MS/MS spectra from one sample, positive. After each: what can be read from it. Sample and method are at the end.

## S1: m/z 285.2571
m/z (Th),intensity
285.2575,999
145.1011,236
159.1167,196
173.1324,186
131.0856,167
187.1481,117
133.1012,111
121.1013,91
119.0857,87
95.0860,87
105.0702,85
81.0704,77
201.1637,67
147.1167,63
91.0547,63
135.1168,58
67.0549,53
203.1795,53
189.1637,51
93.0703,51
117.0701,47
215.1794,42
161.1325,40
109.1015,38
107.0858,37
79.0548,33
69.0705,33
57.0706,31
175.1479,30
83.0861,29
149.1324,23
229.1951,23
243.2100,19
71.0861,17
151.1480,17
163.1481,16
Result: Composition C21H33+; not identified further. Confidence 1.00. tR 6.6 min.
Peak assignments: 285.2575 = C21H33+ (precursor); 229.1951 = C17H25+ (C4H8 lost); 215.1794 = C16H23+ (C5H10 lost); 203.1795 = C15H23+ (C6H10 lost); 201.1637 = C15H21+ (C6H12 lost); 189.1637 = C14H21+ (C7H12 lost); 187.1481 = C14H19+ (C7H14 lost); 175.1479 = C13H19+; 173.1324 = C13H17+; 163.1481 = C12H19+; 161.1325 = C12H17+; 159.1167 = C12H15+; 151.1480 = C11H19+; 149.1324 = C11H17+; 147.1167 = C11H15+; 145.1011 = C11H13+; 135.1168 = C10H15+; 133.1012 = C10H13+; 131.0856 = C10H11+; 121.1013 = C9H13+; 119.0857 = C9H11+; 117.0701 = C9H9+; 109.1015 = C8H13+; 107.0858 = C8H11+; 105.0702 = C8H9+; 95.0860 = C7H11+; 93.0703 = C7H9+; 91.0547 = C7H7+; 83.0861 = C6H11+; 81.0704 = C6H9+; 79.0548 = C6H7+; 71.0861 = C5H11+; 69.0705 = C5H9+; 67.0549 = C5H7+; 57.0706 = C4H9+

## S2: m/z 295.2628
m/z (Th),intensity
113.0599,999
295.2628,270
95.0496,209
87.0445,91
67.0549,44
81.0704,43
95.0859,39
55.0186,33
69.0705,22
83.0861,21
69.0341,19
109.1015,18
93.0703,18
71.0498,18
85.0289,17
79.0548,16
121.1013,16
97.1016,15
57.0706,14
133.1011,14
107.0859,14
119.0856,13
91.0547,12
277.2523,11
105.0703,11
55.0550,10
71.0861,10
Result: Composition C19H35O2+; not identified further. Confidence 0.99. tR 6.6 min.
Peak assignments: 295.2628 = C19H35O2+ (precursor); 113.0599 = C6H9O2+; 95.0496 = C6H7O+; 87.0445 = C4H7O2+; 81.0704 = C6H9+; 67.0549 = C5H7+

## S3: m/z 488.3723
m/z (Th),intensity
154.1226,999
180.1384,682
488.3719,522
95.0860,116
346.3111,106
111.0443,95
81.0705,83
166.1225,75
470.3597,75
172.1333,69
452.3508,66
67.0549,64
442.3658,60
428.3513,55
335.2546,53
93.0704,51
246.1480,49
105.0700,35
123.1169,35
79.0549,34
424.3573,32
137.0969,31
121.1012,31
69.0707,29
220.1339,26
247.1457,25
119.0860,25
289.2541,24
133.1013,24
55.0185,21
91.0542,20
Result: Composition C30H50NO4+; not identified further. Confidence 1.00. tR 6.6 min.
Peak assignments: 488.3719 = C30H50NO4+ (precursor); 428.3513 = C28H46NO2+ (C2H4O2 lost); 346.3111 = C23H40NO+; 180.1384 = C11H18NO+; 172.1333 = C9H18NO2+; 166.1225 = C10H16NO+; 154.1226 = C9H16NO+; 111.0443 = C6H7O2+; 95.0860 = C7H11+; 93.0704 = C7H9+; 81.0705 = C6H9+; 67.0549 = C5H7+

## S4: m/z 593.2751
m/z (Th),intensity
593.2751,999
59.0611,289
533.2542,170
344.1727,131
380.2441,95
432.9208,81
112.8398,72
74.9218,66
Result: No confident match or formula. tR 6.7 min.

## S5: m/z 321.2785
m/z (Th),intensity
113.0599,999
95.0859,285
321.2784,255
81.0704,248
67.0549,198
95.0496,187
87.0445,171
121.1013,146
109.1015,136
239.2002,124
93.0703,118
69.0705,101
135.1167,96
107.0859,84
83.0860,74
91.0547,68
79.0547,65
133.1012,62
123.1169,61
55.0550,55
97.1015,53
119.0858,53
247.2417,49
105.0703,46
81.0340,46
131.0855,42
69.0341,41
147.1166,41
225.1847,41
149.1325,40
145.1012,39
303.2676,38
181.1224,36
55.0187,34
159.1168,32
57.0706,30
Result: Composition C21H37O2+; not identified further. Confidence 1.00. tR 6.7 min.
Peak assignments: 321.2784 = C21H37O2+ (precursor); 247.2417 = C18H31+ (C3H6O2 lost); 239.2002 = C15H27O2+ (C6H10 lost); 225.1847 = C14H25O2+ (C7H12 lost); 149.1325 = C11H17+; 147.1166 = C11H15+; 135.1167 = C10H15+; 133.1012 = C10H13+; 131.0855 = C10H11+; 123.1169 = C9H15+; 121.1013 = C9H13+; 119.0858 = C9H11+; 113.0599 = C6H9O2+; 109.1015 = C8H13+; 107.0859 = C8H11+; 105.0703 = C8H9+; 97.1015 = C7H13+; 95.0859 = C7H11+; 95.0496 = C6H7O+; 93.0703 = C7H9+; 91.0547 = C7H7+; 87.0445 = C4H7O2+; 83.0860 = C6H11+; 81.0704 = C6H9+; 81.0340 = C5H5O+; 79.0547 = C6H7+; 69.0705 = C5H9+; 69.0341 = C4H5O+; 67.0549 = C5H7+; 55.0550 = C4H7+

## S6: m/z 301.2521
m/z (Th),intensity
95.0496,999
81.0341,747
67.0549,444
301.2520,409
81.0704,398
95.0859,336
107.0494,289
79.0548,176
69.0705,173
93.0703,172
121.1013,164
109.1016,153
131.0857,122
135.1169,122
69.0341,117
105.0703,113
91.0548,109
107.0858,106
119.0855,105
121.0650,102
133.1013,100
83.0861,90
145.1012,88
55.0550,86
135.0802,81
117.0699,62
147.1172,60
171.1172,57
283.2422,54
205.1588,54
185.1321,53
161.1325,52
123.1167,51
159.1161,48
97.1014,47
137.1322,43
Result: Composition C21H33O+; not identified further. Confidence 0.99. tR 6.7 min.
Peak assignments: 301.2520 = C21H33O+ (precursor); 283.2422 = C21H31+ (H2O lost); 205.1588 = C14H21O+ (C7H12 lost); 185.1321 = C14H17+; 171.1172 = C13H15+; 161.1325 = C12H17+; 159.1161 = C12H15+; 147.1172 = C11H15+; 145.1012 = C11H13+; 137.1322 = C10H17+; 135.1169 = C10H15+; 135.0802 = C9H11O+; 133.1013 = C10H13+; 131.0857 = C10H11+; 123.1167 = C9H15+; 121.1013 = C9H13+; 121.0650 = C8H9O+; 119.0855 = C9H11+; 117.0699 = C9H9+; 109.1016 = C8H13+; 107.0858 = C8H11+; 107.0494 = C7H7O+; 105.0703 = C8H9+; 97.1014 = C7H13+; 95.0859 = C7H11+; 95.0496 = C6H7O+; 93.0703 = C7H9+; 91.0548 = C7H7+; 83.0861 = C6H11+; 81.0704 = C6H9+; 81.0341 = C5H5O+; 79.0548 = C6H7+; 69.0705 = C5H9+; 69.0341 = C4H5O+; 67.0549 = C5H7+; 55.0550 = C4H7+
Ranked candidates: 2-[(1E,8Z,11Z)-heptadeca-1,8,11-trienyl]furan, CCCCCC=CCC=CCCCCCC=Cc1ccco1 as [M+H]+ (0.44); 1,4-Epoxy-16-hydroxyheneicos-1,3,12,14-tetraene, CCCCCC(O)C=CC=CCCCCCCCc1ccco1 as [M+H-H2O]+ (0.09); none of these (0.47)

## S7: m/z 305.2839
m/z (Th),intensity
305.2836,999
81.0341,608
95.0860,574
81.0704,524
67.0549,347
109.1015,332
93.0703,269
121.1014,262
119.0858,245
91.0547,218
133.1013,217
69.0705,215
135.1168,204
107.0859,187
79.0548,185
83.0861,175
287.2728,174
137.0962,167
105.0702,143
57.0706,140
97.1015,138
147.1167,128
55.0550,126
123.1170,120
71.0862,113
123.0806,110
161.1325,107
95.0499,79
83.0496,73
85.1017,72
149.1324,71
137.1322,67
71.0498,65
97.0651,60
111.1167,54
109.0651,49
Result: Composition C21H37O+; not identified further. Confidence 1.00. tR 6.8 min.
Peak assignments: 305.2836 = C21H37O+ (precursor); 287.2728 = C21H35+ (H2O lost); 161.1325 = C12H17+; 149.1324 = C11H17+; 147.1167 = C11H15+; 137.1322 = C10H17+; 137.0962 = C9H13O+; 135.1168 = C10H15+; 133.1013 = C10H13+; 123.1170 = C9H15+; 123.0806 = C8H11O+; 121.1014 = C9H13+; 119.0858 = C9H11+; 111.1167 = C8H15+; 109.1015 = C8H13+; 109.0651 = C7H9O+; 107.0859 = C8H11+; 105.0702 = C8H9+; 97.1015 = C7H13+; 97.0651 = C6H9O+; 95.0860 = C7H11+; 95.0499 = C6H7O+; 93.0703 = C7H9+; 91.0547 = C7H7+; 85.1017 = C6H13+; 83.0861 = C6H11+; 83.0496 = C5H7O+; 81.0704 = C6H9+; 81.0341 = C5H5O+; 79.0548 = C6H7+; 71.0862 = C5H11+; 71.0498 = C4H7O+; 69.0705 = C5H9+; 67.0549 = C5H7+; 57.0706 = C4H9+; 55.0550 = C4H7+

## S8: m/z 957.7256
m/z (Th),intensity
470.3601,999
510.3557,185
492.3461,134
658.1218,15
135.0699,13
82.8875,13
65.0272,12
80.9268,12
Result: Unknown. tR 6.8 min.

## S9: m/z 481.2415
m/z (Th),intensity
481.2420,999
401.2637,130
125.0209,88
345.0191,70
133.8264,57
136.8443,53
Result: Unknown. tR 6.8 min.

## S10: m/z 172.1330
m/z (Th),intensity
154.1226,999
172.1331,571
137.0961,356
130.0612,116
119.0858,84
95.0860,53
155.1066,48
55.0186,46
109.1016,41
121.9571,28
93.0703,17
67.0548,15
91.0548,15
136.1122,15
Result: Level 2: gabapentin | C9H17NO2 | [M+H]+ | NCC1(CC(=O)O)CCCCC1. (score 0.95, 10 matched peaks). tR 6.8 min.
Peak assignments: 172.1331 = C9H18NO2+ (precursor); 155.1066 = C9H15O2+ (NH3 lost); 154.1226 = C9H16NO+ (H2O lost); 137.0961 = C9H13O+ (H2O + NH3 lost); 136.1122 = C9H14N+ (2 H2O lost); 119.0858 = C9H11+ (2 H2O + NH3 lost); 109.1016 = C8H13+ (CH5NO2 lost); 95.0860 = C7H11+ (C2H7NO2 lost); 93.0703 = C7H9+ (C2H9NO2 lost); 91.0548 = C7H7+ (C2H11NO2 lost); 67.0548 = C5H7+; 55.0186 = C3H3O+

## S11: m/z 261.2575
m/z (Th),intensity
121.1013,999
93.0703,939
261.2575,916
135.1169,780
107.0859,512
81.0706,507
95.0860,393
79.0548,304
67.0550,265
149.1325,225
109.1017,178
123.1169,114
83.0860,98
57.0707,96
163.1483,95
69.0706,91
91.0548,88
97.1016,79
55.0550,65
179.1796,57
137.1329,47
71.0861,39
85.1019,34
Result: Composition C19H33+; not identified further. Confidence 1.00. tR 6.8 min.
Peak assignments: 261.2575 = C19H33+ (precursor); 179.1796 = C13H23+ (C6H10 lost); 163.1483 = C12H19+ (C7H14 lost); 149.1325 = C11H17+; 137.1329 = C10H17+; 135.1169 = C10H15+; 123.1169 = C9H15+; 121.1013 = C9H13+; 109.1017 = C8H13+; 107.0859 = C8H11+; 97.1016 = C7H13+; 95.0860 = C7H11+; 93.0703 = C7H9+; 91.0548 = C7H7+; 83.0860 = C6H11+; 81.0706 = C6H9+; 79.0548 = C6H7+; 69.0706 = C5H9+; 67.0550 = C5H7+; 57.0707 = C4H9+; 55.0550 = C4H7+

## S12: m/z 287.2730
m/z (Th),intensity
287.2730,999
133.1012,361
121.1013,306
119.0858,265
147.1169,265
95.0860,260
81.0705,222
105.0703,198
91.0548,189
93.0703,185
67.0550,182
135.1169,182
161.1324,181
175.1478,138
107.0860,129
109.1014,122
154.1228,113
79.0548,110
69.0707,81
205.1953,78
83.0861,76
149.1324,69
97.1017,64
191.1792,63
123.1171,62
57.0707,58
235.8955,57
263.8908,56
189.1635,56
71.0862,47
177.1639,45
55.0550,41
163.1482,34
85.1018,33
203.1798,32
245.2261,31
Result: Composition C21H35+; not identified further. Confidence 0.99. tR 6.8 min.
Peak assignments: 287.2730 = C21H35+ (precursor); 245.2261 = C18H29+ (C3H6 lost); 205.1953 = C15H25+ (C6H10 lost); 203.1798 = C15H23+ (C6H12 lost); 191.1792 = C14H23+ (C7H12 lost); 189.1635 = C14H21+ (C7H14 lost); 177.1639 = C13H21+; 175.1478 = C13H19+; 163.1482 = C12H19+; 161.1324 = C12H17+; 149.1324 = C11H17+; 147.1169 = C11H15+; 135.1169 = C10H15+; 133.1012 = C10H13+; 123.1171 = C9H15+; 121.1013 = C9H13+; 119.0858 = C9H11+; 109.1014 = C8H13+; 107.0860 = C8H11+; 105.0703 = C8H9+; 97.1017 = C7H13+; 95.0860 = C7H11+; 93.0703 = C7H9+; 91.0548 = C7H7+; 85.1018 = C6H13+; 83.0861 = C6H11+; 81.0705 = C6H9+; 79.0548 = C6H7+; 71.0862 = C5H11+; 69.0707 = C5H9+; 67.0550 = C5H7+; 57.0707 = C4H9+; 55.0550 = C4H7+

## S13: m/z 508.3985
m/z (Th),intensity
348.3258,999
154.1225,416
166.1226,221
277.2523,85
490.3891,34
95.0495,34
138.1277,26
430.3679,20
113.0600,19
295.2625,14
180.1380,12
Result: Ion formula probably C30H54NO5+. Confidence 0.73. tR 6.9 min.
Peak assignments: 348.3258 = C23H42NO+; 277.2523 = C19H33O+; 166.1226 = C10H16NO+; 154.1225 = C9H16NO+

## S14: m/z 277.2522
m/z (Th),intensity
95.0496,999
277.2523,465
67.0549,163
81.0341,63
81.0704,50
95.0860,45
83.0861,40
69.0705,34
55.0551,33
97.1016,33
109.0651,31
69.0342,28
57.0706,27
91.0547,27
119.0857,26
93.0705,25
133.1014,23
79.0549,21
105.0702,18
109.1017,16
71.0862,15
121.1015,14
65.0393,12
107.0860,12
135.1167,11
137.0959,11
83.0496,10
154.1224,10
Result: Composition C19H33O+; not identified further. Confidence 1.00. tR 6.9 min.
Peak assignments: 277.2523 = C19H33O+ (precursor); 95.0860 = C7H11+; 95.0496 = C6H7O+; 81.0704 = C6H9+; 81.0341 = C5H5O+; 67.0549 = C5H7+
Ranked candidates: 1-(furan-2-yl)pentadecan-1-ol, CCCCCCCCCCCCCCC(O)c1ccco1 as [M+H-H2O]+ (0.08); 2-[(E)-pentadec-1-enyl]furan, CCCCCCCCCCCCCC=Cc1ccco1 as [M+H]+ (0.06); none of these (0.86)

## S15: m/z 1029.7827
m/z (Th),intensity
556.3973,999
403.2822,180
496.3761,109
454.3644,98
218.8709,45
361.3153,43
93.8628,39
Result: No confident match or formula. tR 6.9 min.

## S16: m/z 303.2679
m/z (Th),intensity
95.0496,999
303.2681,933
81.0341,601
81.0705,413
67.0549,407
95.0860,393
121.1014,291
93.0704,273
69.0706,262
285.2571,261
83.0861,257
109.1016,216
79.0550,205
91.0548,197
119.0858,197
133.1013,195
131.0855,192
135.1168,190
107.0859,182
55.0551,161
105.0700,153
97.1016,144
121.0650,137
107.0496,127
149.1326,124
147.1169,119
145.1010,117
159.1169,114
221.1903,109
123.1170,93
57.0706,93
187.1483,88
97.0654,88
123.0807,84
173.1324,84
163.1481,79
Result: Composition C21H35O+; not identified further. Confidence 1.00. tR 7.0 min.
Peak assignments: 303.2681 = C21H35O+ (precursor); 285.2571 = C21H33+ (H2O lost); 221.1903 = C15H25O+ (C6H10 lost); 187.1483 = C14H19+; 173.1324 = C13H17+; 163.1481 = C12H19+; 159.1169 = C12H15+; 149.1326 = C11H17+; 147.1169 = C11H15+; 145.1010 = C11H13+; 135.1168 = C10H15+; 133.1013 = C10H13+; 131.0855 = C10H11+; 123.1170 = C9H15+; 123.0807 = C8H11O+; 121.1014 = C9H13+; 121.0650 = C8H9O+; 119.0858 = C9H11+; 109.1016 = C8H13+; 107.0859 = C8H11+; 107.0496 = C7H7O+; 105.0700 = C8H9+; 97.1016 = C7H13+; 97.0654 = C6H9O+; 95.0860 = C7H11+; 95.0496 = C6H7O+; 93.0704 = C7H9+; 91.0548 = C7H7+; 83.0861 = C6H11+; 81.0705 = C6H9+; 81.0341 = C5H5O+; 79.0550 = C6H7+; 69.0706 = C5H9+; 67.0549 = C5H7+; 57.0706 = C4H9+; 55.0551 = C4H7+

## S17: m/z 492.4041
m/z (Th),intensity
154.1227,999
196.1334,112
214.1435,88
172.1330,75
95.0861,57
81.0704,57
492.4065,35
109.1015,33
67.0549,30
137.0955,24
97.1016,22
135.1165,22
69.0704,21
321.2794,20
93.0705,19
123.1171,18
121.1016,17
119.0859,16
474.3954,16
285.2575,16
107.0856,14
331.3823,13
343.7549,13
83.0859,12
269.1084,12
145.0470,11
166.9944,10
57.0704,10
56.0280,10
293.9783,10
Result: Ion formula probably C30H54NO4+. Confidence 0.76. tR 7.0 min.
Peak assignments: 492.4065 = C30H54NO4+ (precursor); 214.1435 = C11H20NO3+; 196.1334 = C11H18NO2+; 172.1330 = C9H18NO2+; 154.1227 = C9H16NO+; 95.0861 = C7H11+; 81.0704 = C6H9+

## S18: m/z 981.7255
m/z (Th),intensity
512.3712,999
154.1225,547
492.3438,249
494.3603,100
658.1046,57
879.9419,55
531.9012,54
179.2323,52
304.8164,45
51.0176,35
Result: Not annotated. tR 7.1 min.

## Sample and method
Species: Homo sapiens
MS platform: Q Exactive
Extract: methanol-water (1:1)
Clinical group: rheumatoid arthritis
Method: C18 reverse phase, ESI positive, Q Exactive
Material: feces
Time: visit T3
Treatment: anti-inflammatory diet
Title: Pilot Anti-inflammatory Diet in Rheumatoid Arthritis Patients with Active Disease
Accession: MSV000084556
